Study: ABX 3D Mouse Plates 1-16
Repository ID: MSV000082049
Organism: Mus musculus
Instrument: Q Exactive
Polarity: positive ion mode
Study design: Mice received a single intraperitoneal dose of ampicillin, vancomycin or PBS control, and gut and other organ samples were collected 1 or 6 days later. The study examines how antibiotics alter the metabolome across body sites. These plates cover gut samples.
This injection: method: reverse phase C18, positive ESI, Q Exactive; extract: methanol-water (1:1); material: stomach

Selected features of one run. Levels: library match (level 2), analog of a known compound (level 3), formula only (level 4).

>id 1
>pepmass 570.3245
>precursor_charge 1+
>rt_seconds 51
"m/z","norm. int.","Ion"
"70.0654","34","C4H8N+"
"72.0811","51","C4H10N+"
"110.0719","9","C5H8N3+"
"171.1490","48","C9H19N2O+"
"187.1079","100","C8H15N2O3+"
"199.1447","44","C10H19N2O2+"
"270.9219","7",""
"339.2058","8",""
"384.2233","10","C17H30N5O5+ loss of C8H14N2O3"
"415.8828","6",""
"486.6817","7",""
//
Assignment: Ion C25H44N7O8+, likely [M+H]+ of C25H43N7O8; structure open. (p = 0.97).
Ranked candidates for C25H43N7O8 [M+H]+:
CC(NC(=O)C1CCCN1C(=O)C(CC(N)=O)NC(=O)C(C)NC(=O)C(NC(=O)C(N)C(C)C)C(C)C)C(=O)O (in silico): 0.20
none of these: 0.80

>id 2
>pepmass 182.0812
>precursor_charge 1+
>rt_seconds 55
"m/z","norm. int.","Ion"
"91.0542","6","C7H7+ loss of C2H5NO3"
"95.0491","3","C6H7O+ loss of C3H5NO2"
"113.9636","1",""
"119.0494","20","C8H7O+ loss of CH5NO2"
"123.0442","38","C7H7O2+ loss of C2H5NO"
"124.0475","1",""
"132.9589","4",""
"136.0759","100","C8H10NO+ loss of CH2O2"
"137.0795","4",""
"147.0442","15","C9H7O2+ loss of H2O + NH3"
"155.9745","7",""
"165.0548","35","C9H9O3+ loss of NH3"
"176.9799","4",""
"177.9566","3",""
"182.0811","3","C9H12NO3+ (precursor)"
//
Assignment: Putatively Tyrosine (C9H11NO3, [M+H]+): NC(Cc1ccc(O)cc1)C(=O)O

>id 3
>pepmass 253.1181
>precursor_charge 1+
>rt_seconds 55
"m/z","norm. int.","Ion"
"60.0449","69","C2H6NO+ loss of C10H11NO3"
"65.0478","3",""
"70.0655","17","C4H8N+ loss of C8H9NO4"
"72.0813","6","C4H10N+ loss of C8H7NO4"
"73.0619","3",""
"84.0573","3",""
"84.0813","6","C5H10N+ loss of C7H7NO4"
"86.0969","8","C5H12N+ loss of C7H5NO4"
"110.0715","9",""
"120.0808","100","C8H10N+ loss of C4H7NO4"
"136.0757","17","C8H10NO+ loss of C4H7NO3"
"149.0595","4","C9H9O2+ loss of C3H8N2O2"
"166.0863","84","C9H12NO2+ loss of C3H5NO2"
"207.1134","22","C11H15N2O2+ loss of CH2O2"
"253.1192","8","C12H17N2O4+ (precursor)"
//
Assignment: [M+H]+ of C12H16N2O4. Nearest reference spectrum Ser-phe, NC(CO)C(=O)NC(Cc1ccccc1)C(=O)O; the fit is partial, so an isomer is as likely.

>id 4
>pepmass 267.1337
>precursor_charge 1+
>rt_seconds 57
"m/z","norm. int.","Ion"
"56.0500","8","C3H6N+"
"58.0656","4","C3H8N+"
"74.0604","100","C3H8NO+ loss of C10H11NO3"
"75.0637","1",""
"84.0446","3","C4H6NO+ loss of C9H13NO3"
"86.0966","1","C5H12N+ loss of C8H7NO4"
"101.0711","2","C4H9N2O+ loss of C9H10O3"
"120.0809","38","C8H10N+ phenylalanine immonium"
"121.0843","2",""
"149.0598","1","C9H9O2+ from *C(Cc1ccccc1)C(=O)O"
"158.0964","1","C11H12N+ loss of C2H7NO4"
"166.0865","52","C9H12NO2+ from *NC(Cc1ccccc1)C(=O)O"
"167.0897","2",""
"176.1076","1","C11H14NO+ loss of C2H5NO3"
"203.1181","2","C12H15N2O+ loss of CH2O2 + H2O"
"221.1288","8","C12H17N2O2+ loss of CH2O2"
"249.1238","4","C13H17N2O3+ loss of H2O"
"267.1340","9","C13H19N2O4+ (precursor)"
//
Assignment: [M+H]+, C13H18N2O4, CC(O)C(N)C(=O)NC(Cc1ccccc1)C(=O)O, H-Thr-Phe-OH [level 2]

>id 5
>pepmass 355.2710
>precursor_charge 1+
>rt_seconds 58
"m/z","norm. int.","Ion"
"70.0655","19","C4H8N+"
"72.0812","13","C4H10N+"
"84.0443","10","C4H6NO+"
"84.0810","100","C5H10N+"
"86.0966","53","C5H12N+"
"110.0714","13","C5H8N3+"
"120.0809","5","C8H10N+"
"129.1025","31","C6H13N2O+"
"136.0759","6","C8H10NO+"
"197.1653","41","C11H21N2O+ loss of C7H14N2O2"
"224.1766","13","C12H22N3O+ loss of C6H13NO2"
"292.2378","5","C17H30N3O+ loss of CH5NO2"
"312.1525","5",""
"320.2335","11","C18H30N3O2+ loss of H2O + NH3"
"327.2773","4",""
"337.2608","27","C18H33N4O2+ loss of H2O"
"338.2437","5","C18H32N3O3+ loss of NH3"
"355.2714","26","C18H35N4O3+ (precursor)"
//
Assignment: Ion C18H35N4O3+, likely [M+H]+ of C18H34N4O3; structure open. (p = 0.72)

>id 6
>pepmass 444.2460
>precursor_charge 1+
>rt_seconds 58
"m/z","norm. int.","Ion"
"70.0655","100","C4H8N+"
"72.0810","5","C4H10N+"
"84.0446","8","C4H6NO+"
"84.0808","7","C5H10N+"
"86.0965","26","C5H12N+"
"115.0868","27","C5H11N2O+"
"120.0811","4",""
"120.9893","4",""
"129.0664","4",""
"129.1025","7","C6H13N2O+"
"132.1022","5","C6H14NO2+"
"158.8770","4",""
"197.1285","5","C10H17N2O2+"
"198.1250","4",""
"203.1029","20","C8H15N2O4+"
"226.1192","27","C10H16N3O3+"
"294.2887","4",""
"331.7468","3",""
//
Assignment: Ion C19H34N5O7+, likely [M+H]+ of C19H33N5O7; structure open. (p = 0.90)

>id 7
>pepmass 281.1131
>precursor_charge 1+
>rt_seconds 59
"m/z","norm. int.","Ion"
"88.0394","37","C3H6NO2+ loss of C10H11NO3"
"91.0543","8","C7H7+ benzyl/tropylium"
"120.0809","100","C8H10N+ phenylalanine immonium"
"121.0845","4",""
"130.0653","5","C9H8N+ loss of C4H9NO5"
"131.0493","5","C9H7O+ loss of C4H10N2O4"
"149.0599","4","C9H9O2+ from *C(Cc1ccccc1)C(=O)O"
"166.0865","75","C9H12NO2+ from *NC(Cc1ccccc1)C(=O)O"
"167.0901","4",""
"172.0758","5","C11H10NO+ loss of C2H7NO4"
"175.0868","30","C10H11N2O+ loss of C3H6O4"
"182.0600","4","C12H8NO+ loss of CH9NO4"
"200.0708","32","C12H10NO2+ loss of CH7NO3"
"217.0972","5","C12H13N2O2+ loss of CH2O2 + H2O"
"221.0924","14","C11H13N2O3+ from *C(N)C(=O)NC(Cc1ccccc1)C(=O)O"
"235.1080","23","C12H15N2O3+ loss of CH2O2"
"246.0761","15","C13H12NO4+ loss of H2O + NH3"
"281.1134","6","C13H17N2O5+ (precursor)"
//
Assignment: [M+H]+, C13H16N2O5, NC(CC(=O)O)C(=O)NC(Cc1ccccc1)C(=O)O, Asp-Phe [level 2]

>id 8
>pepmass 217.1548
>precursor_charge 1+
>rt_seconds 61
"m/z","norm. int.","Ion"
"56.0502","2",""
"69.0703","6","C5H9+ loss of C5H12N2O3"
"70.0656","14","C4H8N+ loss of C6H13NO3"
"72.0812","3",""
"84.0810","3",""
"86.0966","100","C5H12N+ loss of C5H9NO3"
"104.0532","2",""
"104.0710","3",""
"120.0811","4","C8H10N+ loss of C2H11NO3"
"157.0265","7",""
"158.1854","2",""
"169.1327","3",""
"194.9438","7",""
//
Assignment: Ion C10H21N2O3+, likely [M+H]+ of C10H20N2O3; structure open. Class: Carboxylic acids and derivatives. (p = 0.95)
